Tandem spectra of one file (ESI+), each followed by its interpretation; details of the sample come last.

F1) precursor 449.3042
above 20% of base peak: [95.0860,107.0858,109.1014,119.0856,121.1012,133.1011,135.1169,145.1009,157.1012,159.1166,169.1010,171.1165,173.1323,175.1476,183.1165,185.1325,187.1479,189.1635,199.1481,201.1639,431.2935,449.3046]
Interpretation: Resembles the [M+H-2H2O]+ spectrum of a known compound (CC(C)=CC1CC(C2CCC3(C)C4=CCC5C(C)(C)C(O)CCC5(C)C4CC(C=O)=C23)C(O)O1, m/z 433.3101); the precursor differs by +O. That gives C30H41O3+. The link is tentative. Elutes at 5.0 min.
Peaks:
95.0860 = C7H11+
107.0858 = C8H11+
109.1014 = C8H13+
119.0856 = C9H11+
121.1012 = C9H13+
133.1011 = C10H13+
135.1169 = C10H15+
145.1009 = C11H13+
157.1012 = C12H13+
159.1166 = C12H15+
169.1010 = C13H13+
171.1165 = C13H15+
173.1323 = C13H17+
183.1165 = C14H15+
185.1325 = C14H17+
187.1479 = C14H19+
201.1639 = C15H21+
431.2935 = C30H39O2+ loss of H2O
449.3046 = precursor

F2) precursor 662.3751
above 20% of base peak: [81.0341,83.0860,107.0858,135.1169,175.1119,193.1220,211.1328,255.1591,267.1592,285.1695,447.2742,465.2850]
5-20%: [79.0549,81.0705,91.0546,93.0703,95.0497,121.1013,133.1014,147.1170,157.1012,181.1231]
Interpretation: Likely formula C32H52O13 ([M+NH4]+, ion C32H56NO13+). Elutes at 4.5 min.
Peaks:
79.0549 = C6H7+
81.0341 = C5H5O+
81.0705 = C6H9+
83.0860 = C6H11+
91.0546 = C7H7+
93.0703 = C7H9+
95.0497 = C6H7O+
107.0858 = C8H11+
121.1013 = C9H13+
133.1014 = C10H13+
135.1169 = C10H15+
147.1170 = C11H15+
157.1012 = C12H13+
175.1119 = C12H15O+
181.1231 = C11H17O2+
193.1220 = C12H17O2+
211.1328 = C12H19O3+
255.1591 = C14H23O4+
267.1592 = C15H23O4+
285.1695 = C15H25O5+
465.2850 = C26H41O7+

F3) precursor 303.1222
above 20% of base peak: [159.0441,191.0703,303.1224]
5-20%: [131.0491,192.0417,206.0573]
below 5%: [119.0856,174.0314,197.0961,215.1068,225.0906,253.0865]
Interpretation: Precursor ion composition C17H19O5+; no structure assigned. Elutes at 4.2 min.
Peaks:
119.0856 = C9H11+
131.0491 = C9H7O+
159.0441 = C10H7O2+
191.0703 = C11H11O3+
206.0573 = C11H10O4+•
303.1224 = precursor

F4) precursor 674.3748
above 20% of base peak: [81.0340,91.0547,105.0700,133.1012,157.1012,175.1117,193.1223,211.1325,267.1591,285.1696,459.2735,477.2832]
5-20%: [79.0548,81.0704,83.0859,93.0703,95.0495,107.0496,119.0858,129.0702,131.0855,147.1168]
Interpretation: Likely formula C33H52O13 ([M+NH4]+, ion C33H56NO13+). Elutes at 4.6 min.
Peaks:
79.0548 = C6H7+
81.0340 = C5H5O+
81.0704 = C6H9+
83.0859 = C6H11+
91.0547 = C7H7+
93.0703 = C7H9+
95.0495 = C6H7O+
105.0700 = C8H9+
107.0496 = C7H7O+
119.0858 = C9H11+
129.0702 = C10H9+
131.0855 = C10H11+
133.1012 = C10H13+
147.1168 = C11H15+
157.1012 = C12H13+
175.1117 = C12H15O+
193.1223 = C12H17O2+
211.1325 = C12H19O3+
267.1591 = C15H23O4+
285.1696 = C15H25O5+

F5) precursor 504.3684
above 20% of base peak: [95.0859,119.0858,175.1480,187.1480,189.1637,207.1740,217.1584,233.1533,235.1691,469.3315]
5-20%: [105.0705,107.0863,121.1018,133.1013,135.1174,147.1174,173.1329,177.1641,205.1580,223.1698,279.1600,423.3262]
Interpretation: Composition C30H50NO5+; not identified further. Class: Prenol lipids. Elutes at 5.5 min.
Peaks:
95.0859 = C7H11+
105.0705 = C8H9+
107.0863 = C8H11+
119.0858 = C9H11+
121.1018 = C9H13+
133.1013 = C10H13+
135.1174 = C10H15+
147.1174 = C11H15+
173.1329 = C13H17+
175.1480 = C13H19+
177.1641 = C13H21+
187.1480 = C14H19+
189.1637 = C14H21+
205.1580 = C14H21O+
207.1740 = C14H23O+
217.1584 = C15H21O+
223.1698 = C14H23O2+
233.1533 = C15H21O2+
235.1691 = C15H23O2+
279.1600 = C16H23O4+
423.3262 = C29H43O2+ loss of CH7NO3
469.3315 = C30H45O4+ loss of H2O + NH3

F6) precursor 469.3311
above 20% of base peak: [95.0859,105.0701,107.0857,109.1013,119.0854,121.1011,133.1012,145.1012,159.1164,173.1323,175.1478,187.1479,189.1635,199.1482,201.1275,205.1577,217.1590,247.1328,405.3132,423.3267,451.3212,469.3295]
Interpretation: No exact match. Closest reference: Betulonic acid, C=C(C)C1CCC2(C(=O)O)CCC3(C)C(CCC4C5(C)CCC(=O)C(C)(C)C5CCC43C)C12 ([M+H]+ 455.3520), shifted by +13.9793 (+O -H2). Formula C30H44O4, [M+H]+. Most simply CH2 oxidized to a carbonyl, position undetermined. Treat the relationship as a lead only. Elutes at 6.7 min.
Peaks:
95.0859 = C7H11+
105.0701 = C8H9+
107.0857 = C8H11+
109.1013 = C8H13+
119.0854 = C9H11+
121.1011 = C9H13+
133.1012 = C10H13+
145.1012 = C11H13+
159.1164 = C12H15+
173.1323 = C13H17+
175.1478 = C13H19+
187.1479 = C14H19+
189.1635 = C14H21+
201.1275 = C14H17O+
217.1590 = C15H21O+
247.1328 = C15H19O3+
423.3267 = C29H43O2+ loss of CH2O2
451.3212 = C30H43O3+ loss of H2O
469.3295 = precursor

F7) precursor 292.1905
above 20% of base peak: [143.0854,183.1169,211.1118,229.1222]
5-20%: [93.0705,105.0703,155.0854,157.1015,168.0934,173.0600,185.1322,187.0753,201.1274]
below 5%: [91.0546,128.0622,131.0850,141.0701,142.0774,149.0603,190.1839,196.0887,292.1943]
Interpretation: Likely formula C17H22O3 ([M+NH4]+, ion C17H26NO3+). Elutes at 4.5 min.
Peaks:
93.0705 = C7H9+
105.0703 = C8H9+
143.0854 = C11H11+
149.0603 = C9H9O2+
155.0854 = C12H11+
157.1015 = C12H13+
183.1169 = C14H15+
185.1322 = C14H17+
201.1274 = C14H17O+ loss of C3H9NO2
211.1118 = C15H15O+ loss of C2H11NO2
229.1222 = C15H17O2+ loss of C2H9NO
292.1943 = precursor

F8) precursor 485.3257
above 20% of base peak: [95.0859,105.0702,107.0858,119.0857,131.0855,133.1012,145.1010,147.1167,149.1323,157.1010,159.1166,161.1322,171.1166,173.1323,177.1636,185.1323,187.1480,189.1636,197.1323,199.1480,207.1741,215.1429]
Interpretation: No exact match. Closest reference: Machaerogenin, CC1(CO)CC2C3=CCC4C5(C)CCC(O)C(C)(C)C5CCC4(C)C3(C)CCC23CC1OC3=O ([M+H]+ 471.3469), shifted by +13.9793 (+O -H2). Likely C30H44O5, observed as [M+H]+. The scaffold is a hypothesis. Elutes at 4.3 min.
Peaks:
95.0859 = C7H11+
105.0702 = C8H9+
107.0858 = C8H11+
119.0857 = C9H11+
131.0855 = C10H11+
133.1012 = C10H13+
145.1010 = C11H13+
147.1167 = C11H15+
149.1323 = C11H17+
157.1010 = C12H13+
159.1166 = C12H15+
161.1322 = C12H17+
171.1166 = C13H15+
173.1323 = C13H17+
177.1636 = C13H21+
185.1323 = C14H17+
187.1480 = C14H19+
189.1636 = C14H21+
197.1323 = C15H17+
199.1480 = C15H19+
215.1429 = C15H19O+

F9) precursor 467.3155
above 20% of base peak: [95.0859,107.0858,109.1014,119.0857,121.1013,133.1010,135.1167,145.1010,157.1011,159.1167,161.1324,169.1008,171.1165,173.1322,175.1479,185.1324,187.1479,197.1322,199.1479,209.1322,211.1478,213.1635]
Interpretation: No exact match. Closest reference: a known compound, CC(C)=CC1CC(C2CCC3(C)C4=CCC5C(C)(C)C(O)CCC5(C)C4CC(C=O)=C23)C(O)O1 ([M+H-2H2O]+ 433.3101), shifted by +34.0055 (+H2O2). That gives C30H43O4+. The formula is firmer than the structure. Elutes at 5.5 min.
Peaks:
95.0859 = C7H11+
107.0858 = C8H11+
109.1014 = C8H13+
119.0857 = C9H11+
121.1013 = C9H13+
133.1010 = C10H13+
135.1167 = C10H15+
145.1010 = C11H13+
157.1011 = C12H13+
159.1167 = C12H15+
161.1324 = C12H17+
169.1008 = C13H13+
171.1165 = C13H15+
173.1322 = C13H17+
185.1324 = C14H17+
187.1479 = C14H19+
197.1322 = C15H17+
209.1322 = C16H17+
211.1478 = C16H19+

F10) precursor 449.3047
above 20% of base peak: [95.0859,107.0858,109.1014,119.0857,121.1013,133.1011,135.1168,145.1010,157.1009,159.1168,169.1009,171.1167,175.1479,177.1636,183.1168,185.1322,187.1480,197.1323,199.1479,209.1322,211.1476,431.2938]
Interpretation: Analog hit: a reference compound | CC(C)=CC1CC(C2CCC3(C)C4=CCC5C(C)(C)C(O)CCC5(C)C4CC(C=O)=C23)C(O)O1 | [M+H-2H2O]+ | delta +15.9949 | +O. Ion formula C30H41O3+. Reads as an extra oxygen (hydroxylated or oxidized form). The scaffold is a hypothesis. Elutes at 5.5 min.
Peaks:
95.0859 = C7H11+
107.0858 = C8H11+
109.1014 = C8H13+
119.0857 = C9H11+
121.1013 = C9H13+
133.1011 = C10H13+
135.1168 = C10H15+
145.1010 = C11H13+
157.1009 = C12H13+
159.1168 = C12H15+
169.1009 = C13H13+
171.1167 = C13H15+
183.1168 = C14H15+
185.1322 = C14H17+
187.1480 = C14H19+
197.1323 = C15H17+
209.1322 = C16H17+
211.1476 = C16H19+
431.2938 = C30H39O2+ loss of H2O

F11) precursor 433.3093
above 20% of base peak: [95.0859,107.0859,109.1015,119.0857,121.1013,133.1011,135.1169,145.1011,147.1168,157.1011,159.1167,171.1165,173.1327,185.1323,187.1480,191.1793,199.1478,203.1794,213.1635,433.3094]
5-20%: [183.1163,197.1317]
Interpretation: Composition C30H41O2+; not identified further. Elutes at 6.1 min.
Peaks:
95.0859 = C7H11+
107.0859 = C8H11+
109.1015 = C8H13+
119.0857 = C9H11+
121.1013 = C9H13+
133.1011 = C10H13+
135.1169 = C10H15+
145.1011 = C11H13+
147.1168 = C11H15+
157.1011 = C12H13+
159.1167 = C12H15+
171.1165 = C13H15+
173.1327 = C13H17+
183.1163 = C14H15+
185.1323 = C14H17+
187.1480 = C14H19+
191.1793 = C14H23+
197.1317 = C15H17+
199.1478 = C15H19+
203.1794 = C15H23+
213.1635 = C16H21+
433.3094 = precursor

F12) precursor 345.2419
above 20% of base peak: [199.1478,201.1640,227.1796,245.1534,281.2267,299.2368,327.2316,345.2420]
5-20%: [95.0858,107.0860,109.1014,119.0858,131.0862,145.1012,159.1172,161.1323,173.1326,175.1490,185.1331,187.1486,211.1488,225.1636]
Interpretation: Composition C22H33O3+; not identified further. Elutes at 6.6 min.
Peaks:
95.0858 = C7H11+
107.0860 = C8H11+
109.1014 = C8H13+
119.0858 = C9H11+
131.0862 = C10H11+
145.1012 = C11H13+
159.1172 = C12H15+
161.1323 = C12H17+
173.1326 = C13H17+
175.1490 = C13H19+
185.1331 = C14H17+
187.1486 = C14H19+
199.1478 = C15H19+
201.1640 = C15H21+
211.1488 = C16H19+
225.1636 = C17H21+
227.1796 = C17H23+
245.1534 = C16H21O2+
281.2267 = C21H29+ loss of CH2O2 + H2O
299.2368 = C21H31O+ loss of CH2O2
327.2316 = C22H31O2+ loss of H2O
345.2420 = precursor

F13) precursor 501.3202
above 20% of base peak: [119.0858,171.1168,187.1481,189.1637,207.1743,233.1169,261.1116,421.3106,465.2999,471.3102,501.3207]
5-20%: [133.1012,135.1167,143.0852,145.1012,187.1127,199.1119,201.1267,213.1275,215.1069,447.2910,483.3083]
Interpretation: Composition C30H45O6+; not identified further. Class: Prenol lipids. Elutes at 5.3 min.
Peaks:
119.0858 = C9H11+
133.1012 = C10H13+
135.1167 = C10H15+
143.0852 = C11H11+
145.1012 = C11H13+
171.1168 = C13H15+
187.1127 = C13H15O+
187.1481 = C14H19+
189.1637 = C14H21+
199.1119 = C14H15O+
201.1267 = C14H17O+
207.1743 = C14H23O+
213.1275 = C15H17O+
215.1069 = C14H15O2+
233.1169 = C14H17O3+
261.1116 = C15H17O4+
421.3106 = C29H41O2+ loss of CH4O4
447.2910 = C30H39O3+ loss of 3 H2O
465.2999 = C30H41O4+ loss of 2 H2O
471.3102 = C29H43O5+ loss of CH2O
501.3207 = precursor

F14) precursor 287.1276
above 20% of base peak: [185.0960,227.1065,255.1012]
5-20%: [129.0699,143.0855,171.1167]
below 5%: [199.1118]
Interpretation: Likely formula C17H18O4 ([M+H]+, ion C17H19O4+). Elutes at 4.8 min.
Peaks:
129.0699 = C10H9+
143.0855 = C11H11+
171.1167 = C13H15+
185.0960 = C13H13O+
227.1065 = C15H15O2+ loss of C2H4O2
255.1012 = C16H15O3+ loss of CH4O
Structure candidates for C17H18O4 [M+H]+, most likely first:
CCc1c(-c2ccc(C(C)=O)cc2)oc(C)c1C(=O)OC, p=0.11
C=Cc1ccccc1C=C(CC)C(=O)CC(=O)C(=O)OC, p=0.04
none of these, p=0.85

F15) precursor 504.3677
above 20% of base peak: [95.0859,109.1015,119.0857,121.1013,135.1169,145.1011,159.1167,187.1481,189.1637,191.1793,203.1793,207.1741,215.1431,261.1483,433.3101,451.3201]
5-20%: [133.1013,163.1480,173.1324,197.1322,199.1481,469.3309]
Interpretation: Composition C30H50NO5+; not identified further. Class: Prenol lipids. Elutes at 6.1 min.
Peaks:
95.0859 = C7H11+
109.1015 = C8H13+
119.0857 = C9H11+
121.1013 = C9H13+
133.1013 = C10H13+
135.1169 = C10H15+
145.1011 = C11H13+
159.1167 = C12H15+
163.1480 = C12H19+
173.1324 = C13H17+
187.1481 = C14H19+
189.1637 = C14H21+
191.1793 = C14H23+
197.1322 = C15H17+
199.1481 = C15H19+
203.1793 = C15H23+
207.1741 = C14H23O+
215.1431 = C15H19O+
261.1483 = C16H21O3+
433.3101 = C30H41O2+ loss of H9NO3
451.3201 = C30H43O3+ loss of 2 H2O + NH3
469.3309 = C30H45O4+ loss of H2O + NH3

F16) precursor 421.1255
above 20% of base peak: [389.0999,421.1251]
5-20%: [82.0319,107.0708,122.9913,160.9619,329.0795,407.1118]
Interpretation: Likely formula C22H22O7 ([M+Na]+, ion C22H22NaO7+). Elutes at 5.5 min.
Peaks:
107.0708 = C4H11O3+
329.0795 = C19H14NaO4+ loss of C3H8O3
389.0999 = C21H18NaO6+ loss of CH4O
421.1251 = precursor

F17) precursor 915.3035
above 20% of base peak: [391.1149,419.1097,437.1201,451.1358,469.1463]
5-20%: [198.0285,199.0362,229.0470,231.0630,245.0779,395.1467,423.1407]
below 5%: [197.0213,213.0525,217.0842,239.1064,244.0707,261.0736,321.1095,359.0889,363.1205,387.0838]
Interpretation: Composition C46H52NaO18+; not identified further. Elutes at 4.7 min.
Peaks:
198.0285 = C10H7NaO3+•
199.0362 = C10H8NaO3+
229.0470 = C11H10NaO4+
231.0630 = C11H12NaO4+
245.0779 = C12H14NaO4+
387.0838 = C21H16NaO6+
391.1149 = C21H20NaO6+
395.1467 = C21H24NaO6+
419.1097 = C22H20NaO7+
423.1407 = C22H24NaO7+
437.1201 = C22H22NaO8+
451.1358 = C23H24NaO8+
469.1463 = C23H26NaO9+

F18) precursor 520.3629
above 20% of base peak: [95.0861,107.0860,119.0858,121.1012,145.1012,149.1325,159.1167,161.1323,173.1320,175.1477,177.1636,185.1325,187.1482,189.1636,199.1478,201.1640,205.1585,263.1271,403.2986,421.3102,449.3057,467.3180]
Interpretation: Composition C30H50NO6+; not identified further. Elutes at 5.0 min.
Peaks:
95.0861 = C7H11+
107.0860 = C8H11+
119.0858 = C9H11+
121.1012 = C9H13+
145.1012 = C11H13+
149.1325 = C11H17+
159.1167 = C12H15+
161.1323 = C12H17+
173.1320 = C13H17+
175.1477 = C13H19+
177.1636 = C13H21+
185.1325 = C14H17+
187.1482 = C14H19+
189.1636 = C14H21+
199.1478 = C15H19+
201.1640 = C15H21+
205.1585 = C14H21O+
263.1271 = C15H19O4+
403.2986 = C29H39O+
421.3102 = C29H41O2+ loss of CH9NO4
449.3057 = C30H41O3+ loss of H9NO3

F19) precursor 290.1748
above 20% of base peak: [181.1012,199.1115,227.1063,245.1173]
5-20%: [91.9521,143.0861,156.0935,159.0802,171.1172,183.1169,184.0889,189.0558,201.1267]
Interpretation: Composition C17H24NO3+; not identified further. Elutes at 5.8 min.
Peaks:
143.0861 = C11H11+
159.0802 = C11H11O+
171.1172 = C13H15+
181.1012 = C14H13+
183.1169 = C14H15+
199.1115 = C14H15O+ loss of C3H9NO2
201.1267 = C14H17O+ loss of C3H7NO2
227.1063 = C15H15O2+ loss of C2H9NO
245.1173 = C15H17O3+ loss of C2H7N

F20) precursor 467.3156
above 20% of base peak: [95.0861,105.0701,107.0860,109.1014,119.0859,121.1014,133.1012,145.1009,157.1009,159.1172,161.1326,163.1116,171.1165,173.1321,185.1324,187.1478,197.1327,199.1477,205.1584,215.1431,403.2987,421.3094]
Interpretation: Level 3: related to the [M+H-H2O]+ ion of arjunic acid, CC1(C)CCC2(C(=O)O)CCC3(C)C(=CCC4C5(C)CC(O)C(O)C(C)(C)C5CCC43C)C2C1O, with -H4 (-4.0313 Da). Ion formula C30H43O4+. The scaffold is a hypothesis. Elutes at 6.0 min.
Peaks:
95.0861 = C7H11+
105.0701 = C8H9+
107.0860 = C8H11+
109.1014 = C8H13+
119.0859 = C9H11+
121.1014 = C9H13+
133.1012 = C10H13+
145.1009 = C11H13+
157.1009 = C12H13+
159.1172 = C12H15+
161.1326 = C12H17+
163.1116 = C11H15O+
171.1165 = C13H15+
173.1321 = C13H17+
185.1324 = C14H17+
187.1478 = C14H19+
197.1327 = C15H17+
199.1477 = C15H19+
205.1584 = C14H21O+
403.2987 = C29H39O+ loss of CH2O2 + H2O
421.3094 = C29H41O2+ loss of CH2O2

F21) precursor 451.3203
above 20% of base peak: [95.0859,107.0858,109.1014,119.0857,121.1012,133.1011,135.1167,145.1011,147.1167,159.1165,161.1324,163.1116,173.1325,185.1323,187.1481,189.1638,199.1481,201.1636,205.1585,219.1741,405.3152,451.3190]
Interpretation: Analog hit: 3-Hydroxy-11-ursen-28,13-olide | CC1CCC23CCC4(C)C5(C)CCC6C(C)(C)C(O)CCC6(C)C5C=CC4(OC2=O)C3C1C | [M+H-H2O]+ | delta +13.9793 | +O -H2. Ion formula C30H43O3+. The formula is firmer than the structure. Elutes at 6.7 min.
Peaks:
95.0859 = C7H11+
107.0858 = C8H11+
109.1014 = C8H13+
119.0857 = C9H11+
121.1012 = C9H13+
133.1011 = C10H13+
135.1167 = C10H15+
145.1011 = C11H13+
147.1167 = C11H15+
159.1165 = C12H15+
161.1324 = C12H17+
163.1116 = C11H15O+
173.1325 = C13H17+
185.1323 = C14H17+
187.1481 = C14H19+
189.1638 = C14H21+
199.1481 = C15H19+
201.1636 = C15H21+
205.1585 = C14H21O+
405.3152 = C29H41O+ loss of CH2O2
451.3190 = precursor

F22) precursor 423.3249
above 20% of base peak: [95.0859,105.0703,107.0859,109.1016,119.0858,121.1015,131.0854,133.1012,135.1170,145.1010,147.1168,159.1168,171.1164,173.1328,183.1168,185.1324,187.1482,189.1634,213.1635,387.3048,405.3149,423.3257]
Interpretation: Composition C29H43O2+; not identified further. Class: Prenol lipids. Elutes at 6.1 min.
Peaks:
95.0859 = C7H11+
105.0703 = C8H9+
107.0859 = C8H11+
109.1016 = C8H13+
119.0858 = C9H11+
121.1015 = C9H13+
131.0854 = C10H11+
133.1012 = C10H13+
135.1170 = C10H15+
145.1010 = C11H13+
147.1168 = C11H15+
159.1168 = C12H15+
171.1164 = C13H15+
173.1328 = C13H17+
183.1168 = C14H15+
185.1324 = C14H17+
187.1482 = C14H19+
189.1634 = C14H21+
213.1635 = C16H21+
387.3048 = C29H39+ loss of 2 H2O
405.3149 = C29H41O+ loss of H2O
423.3257 = precursor

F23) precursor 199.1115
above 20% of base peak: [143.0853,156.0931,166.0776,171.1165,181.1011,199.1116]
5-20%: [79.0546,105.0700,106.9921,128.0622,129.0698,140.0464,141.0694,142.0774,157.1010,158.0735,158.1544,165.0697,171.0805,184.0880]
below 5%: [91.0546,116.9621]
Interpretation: Composition C14H15O+; not identified further. Co-elutes with F19, which gives this ion as a fragment: possibly formed in the source. Elutes at 5.8 min.
Peaks:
79.0546 = C6H7+
91.0546 = C7H7+
105.0700 = C8H9+ loss of C6H6O
128.0622 = C10H8+•
129.0698 = C10H9+ loss of C4H6O
141.0694 = C11H9+ loss of C3H6O
142.0774 = C11H10+•
143.0853 = C11H11+ loss of C3H4O
156.0931 = C12H12+•
157.1010 = C12H13+ loss of C2H2O
165.0697 = C13H9+ loss of CH6O
166.0776 = C13H10+•
171.0805 = C12H11O+ loss of C2H4
171.1165 = C13H15+ loss of CO
181.1011 = C14H13+ loss of H2O
184.0880 = C13H12O+•
199.1116 = precursor

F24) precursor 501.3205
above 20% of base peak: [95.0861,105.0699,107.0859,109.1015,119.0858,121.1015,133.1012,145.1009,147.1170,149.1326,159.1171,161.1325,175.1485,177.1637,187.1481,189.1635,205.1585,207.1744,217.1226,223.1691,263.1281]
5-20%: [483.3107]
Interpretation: Likely formula C30H44O6 ([M+H]+, ion C30H45O6+). Elutes at 4.1 min.
Peaks:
95.0861 = C7H11+
105.0699 = C8H9+
107.0859 = C8H11+
109.1015 = C8H13+
119.0858 = C9H11+
121.1015 = C9H13+
133.1012 = C10H13+
145.1009 = C11H13+
147.1170 = C11H15+
149.1326 = C11H17+
159.1171 = C12H15+
161.1325 = C12H17+
175.1485 = C13H19+
177.1637 = C13H21+
187.1481 = C14H19+
189.1635 = C14H21+
205.1585 = C14H21O+
207.1744 = C14H23O+
217.1226 = C14H17O2+
223.1691 = C14H23O2+
263.1281 = C15H19O4+
483.3107 = C30H43O5+ loss of H2O

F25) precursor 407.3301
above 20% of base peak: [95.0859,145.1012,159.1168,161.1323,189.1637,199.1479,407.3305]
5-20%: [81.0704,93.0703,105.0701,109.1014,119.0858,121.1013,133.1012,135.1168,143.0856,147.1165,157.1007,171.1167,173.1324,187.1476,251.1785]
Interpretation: Composition C29H43O+; not identified further. Elutes at 6.3 min.
Peaks:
81.0704 = C6H9+
93.0703 = C7H9+
95.0859 = C7H11+
105.0701 = C8H9+
109.1014 = C8H13+
119.0858 = C9H11+
121.1013 = C9H13+
133.1012 = C10H13+
135.1168 = C10H15+
143.0856 = C11H11+
145.1012 = C11H13+
147.1165 = C11H15+
157.1007 = C12H13+
159.1168 = C12H15+
161.1323 = C12H17+
171.1167 = C13H15+
173.1324 = C13H17+
187.1476 = C14H19+
189.1637 = C14H21+
199.1479 = C15H19+
407.3305 = precursor

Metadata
Species: Stachytarpheta cayennensis
MS platform: Q Exactive
Preparation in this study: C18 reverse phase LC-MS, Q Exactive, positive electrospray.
Extract: methanol-water (4:1)
Method: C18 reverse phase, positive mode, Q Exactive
Material: plant
Latitude and longitude as deposited: 21.63 N, 158.04 W
Study: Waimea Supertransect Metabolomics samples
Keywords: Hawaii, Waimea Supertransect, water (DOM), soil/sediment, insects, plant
